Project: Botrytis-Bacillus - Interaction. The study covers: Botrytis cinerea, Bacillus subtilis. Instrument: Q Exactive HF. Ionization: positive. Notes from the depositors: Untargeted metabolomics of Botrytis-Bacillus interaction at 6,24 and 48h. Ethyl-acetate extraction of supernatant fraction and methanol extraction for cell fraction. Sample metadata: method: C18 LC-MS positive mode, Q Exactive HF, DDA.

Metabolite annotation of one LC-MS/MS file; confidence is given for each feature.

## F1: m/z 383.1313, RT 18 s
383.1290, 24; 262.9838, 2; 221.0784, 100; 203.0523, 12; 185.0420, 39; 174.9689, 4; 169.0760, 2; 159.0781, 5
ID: Fragment formulas: 221.0784 C10H14NaO4+, 185.0420 C6H10NaO5+. C16H24NaO9+; most likely C16H24O9 as [M+Na]+. No structure assigned. Confidence 0.99.
Ranked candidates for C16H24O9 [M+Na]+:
Deoxyloganic acid (Not validated), CC1CCC2C(C(=O)O)=COC(OC3OC(CO)C(O)C(O)C3O)C12 0.10
other 0.90

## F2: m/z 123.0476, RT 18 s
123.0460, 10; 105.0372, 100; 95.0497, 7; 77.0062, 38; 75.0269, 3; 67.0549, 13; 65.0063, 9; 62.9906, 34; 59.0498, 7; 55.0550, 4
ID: Main product ions: 105.0372 C4H9OS+, 77.0062 C2H5OS+, 65.0063 CH5OS+, 62.9906 CH3OS+, 59.0498 C3H7O+. C4H11O2S+; most likely C4H10O2S as [M+H]+. No structure assigned. Confidence 0.93.
Ranked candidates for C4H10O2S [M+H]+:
3-methylsulfinylpropan-1-ol, C[S+]([O-])CCCO (in silico) 0.09
Thiodiglycol, OCCSCCO 0.03
other 0.88

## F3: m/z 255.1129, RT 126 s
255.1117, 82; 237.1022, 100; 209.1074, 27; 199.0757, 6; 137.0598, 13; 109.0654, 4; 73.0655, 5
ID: C15H15N2O2+; most likely C15H14N2O2 as [M+H]+. No structure assigned. Confidence 0.72.
Ranked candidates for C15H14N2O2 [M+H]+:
Oxopropaline G, Cc1cnc(C(=O)CCO)c2[nH]c3ccccc3c12 0.17
O=C(O)CCCc1nccc2c1[nH]c1ccccc12 (in silico) 0.09
3-benzo[g]quinoxalin-3-ylpropane-1,2-diol, OCC(O)Cc1cnc2cc3ccccc3cc2n1 0.05
3-(2-aminophenyl)-2-(4-aminophenyl)prop-2-enoic acid, Nc1ccc(C(=Cc2ccccc2N)C(=O)O)cc1 0.04
CC(O)c1cccc2nc3c(CO)cccc3nc12 (in silico) 0.03
other 0.62
